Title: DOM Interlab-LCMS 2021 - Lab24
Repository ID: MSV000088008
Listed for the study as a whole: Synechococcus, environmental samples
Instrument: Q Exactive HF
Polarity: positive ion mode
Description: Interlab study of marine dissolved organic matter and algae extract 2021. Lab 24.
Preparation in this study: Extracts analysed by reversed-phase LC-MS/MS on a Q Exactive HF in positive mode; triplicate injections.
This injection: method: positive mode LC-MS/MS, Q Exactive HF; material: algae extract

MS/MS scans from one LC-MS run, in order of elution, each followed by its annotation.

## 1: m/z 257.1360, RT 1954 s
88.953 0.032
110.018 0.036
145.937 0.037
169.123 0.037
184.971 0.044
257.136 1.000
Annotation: Unknown.

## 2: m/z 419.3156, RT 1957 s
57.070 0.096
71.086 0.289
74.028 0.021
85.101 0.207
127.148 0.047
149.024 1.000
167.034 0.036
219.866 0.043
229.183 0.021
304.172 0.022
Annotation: Assigned ions: 149.024 C8H5O3+, 85.101 C6H13+, 71.086 C5H11+, 57.070 C4H9+. Formula only (level 4): ion C26H43O4+; adduct uncertain.

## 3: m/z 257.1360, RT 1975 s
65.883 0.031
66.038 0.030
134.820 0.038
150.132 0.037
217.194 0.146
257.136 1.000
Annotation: No annotation.

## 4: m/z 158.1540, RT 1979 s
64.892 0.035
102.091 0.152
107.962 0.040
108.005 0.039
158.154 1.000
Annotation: C9H20NO+; most likely C9H19NO as [M+H]+. No structure assigned.

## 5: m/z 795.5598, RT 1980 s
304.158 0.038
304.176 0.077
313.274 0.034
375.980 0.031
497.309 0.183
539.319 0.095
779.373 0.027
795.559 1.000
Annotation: Unknown.

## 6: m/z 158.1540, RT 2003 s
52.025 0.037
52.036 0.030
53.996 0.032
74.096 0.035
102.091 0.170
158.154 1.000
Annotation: C9H20NO+; most likely C9H19NO as [M+H]+. No structure assigned.
Ranked candidates for C9H19NO [M+H]+: N-(2-methylpropyl)pentanamide, CCCCC(=O)NCC(C)C: 9%; 3-methyl-N-(2-methylpropyl)butanamide, CC(C)CNC(=O)CC(C)C: 3%; other: 88%

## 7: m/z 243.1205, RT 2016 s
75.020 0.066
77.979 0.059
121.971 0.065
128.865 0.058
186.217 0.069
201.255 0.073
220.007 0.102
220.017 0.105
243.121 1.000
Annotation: Unassigned.

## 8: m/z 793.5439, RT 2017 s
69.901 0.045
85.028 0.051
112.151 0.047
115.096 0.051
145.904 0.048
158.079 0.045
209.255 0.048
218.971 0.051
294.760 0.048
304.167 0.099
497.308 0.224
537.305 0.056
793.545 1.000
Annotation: Unknown.

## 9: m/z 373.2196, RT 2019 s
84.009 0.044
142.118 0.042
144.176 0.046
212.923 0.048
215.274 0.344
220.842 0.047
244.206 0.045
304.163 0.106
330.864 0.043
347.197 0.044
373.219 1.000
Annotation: No confident match or formula.

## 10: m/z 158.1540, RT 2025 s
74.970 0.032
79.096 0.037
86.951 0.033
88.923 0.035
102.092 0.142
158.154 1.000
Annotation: C9H20NO+; most likely C9H19NO as [M+H]+. No structure assigned.

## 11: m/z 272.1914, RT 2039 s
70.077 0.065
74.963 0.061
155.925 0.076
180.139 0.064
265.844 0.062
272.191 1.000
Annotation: Unassigned.

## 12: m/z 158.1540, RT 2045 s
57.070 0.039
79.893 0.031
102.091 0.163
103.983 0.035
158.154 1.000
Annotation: C9H20NO+; most likely C9H19NO as [M+H]+. No structure assigned.
Ranked candidates for C9H19NO [M+H]+: N,N-dibutylformamide, CCCCN(C=O)CCCC: 30%; N-tert-butyl-2,2-dimethylpropanamide, CC(C)(C)NC(=O)C(C)(C)C: 3%; other: 67%

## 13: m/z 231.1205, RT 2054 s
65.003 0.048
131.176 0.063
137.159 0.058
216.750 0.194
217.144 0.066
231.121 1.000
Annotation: No confident match or formula.

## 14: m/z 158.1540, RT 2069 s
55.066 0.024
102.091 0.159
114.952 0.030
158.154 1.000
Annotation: C9H20NO+; most likely C9H19NO as [M+H]+. No structure assigned.

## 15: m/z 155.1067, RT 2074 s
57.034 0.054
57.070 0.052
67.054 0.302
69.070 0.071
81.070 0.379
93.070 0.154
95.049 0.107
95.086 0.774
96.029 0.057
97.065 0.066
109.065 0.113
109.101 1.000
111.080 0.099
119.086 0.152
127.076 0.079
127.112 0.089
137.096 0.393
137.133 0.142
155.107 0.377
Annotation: C9H15O2+; most likely C9H14O2 as [M+H]+. No structure assigned.
Ranked candidates for C9H14O2 [M+H]+: 5-pent-1-enyloxolan-2-one, CCCC=CC1CCC(=O)O1: 10%; other: 90%

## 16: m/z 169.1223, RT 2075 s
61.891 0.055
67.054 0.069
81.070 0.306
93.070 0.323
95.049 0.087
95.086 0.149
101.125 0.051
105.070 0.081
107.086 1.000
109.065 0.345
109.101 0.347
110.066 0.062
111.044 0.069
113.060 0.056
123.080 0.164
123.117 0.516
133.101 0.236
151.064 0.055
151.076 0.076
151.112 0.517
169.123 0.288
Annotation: C10H17O2+; most likely C10H16O2 as [M+H]+. No structure assigned.

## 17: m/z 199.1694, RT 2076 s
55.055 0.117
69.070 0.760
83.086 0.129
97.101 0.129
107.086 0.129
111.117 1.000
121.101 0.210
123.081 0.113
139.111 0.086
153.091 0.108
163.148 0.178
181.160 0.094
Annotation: Composition C12H23O2+; not identified further.

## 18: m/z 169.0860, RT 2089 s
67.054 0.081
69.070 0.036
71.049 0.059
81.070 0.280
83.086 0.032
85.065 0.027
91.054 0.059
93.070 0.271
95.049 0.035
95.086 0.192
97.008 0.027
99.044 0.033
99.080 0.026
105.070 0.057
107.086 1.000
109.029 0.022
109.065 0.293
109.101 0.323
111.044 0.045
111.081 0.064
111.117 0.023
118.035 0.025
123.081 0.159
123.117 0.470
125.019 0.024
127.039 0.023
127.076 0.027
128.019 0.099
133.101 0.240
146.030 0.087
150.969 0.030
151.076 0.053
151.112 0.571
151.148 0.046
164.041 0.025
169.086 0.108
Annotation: Peaks explained: 123.081 C8H11O+, 109.065 C7H9O+, 107.086 C8H11+, 95.086 C7H11+, 93.070 C7H9+, 81.070 C6H9+. C9H13O3+; most likely C9H12O3 as [M+H]+. No structure assigned.
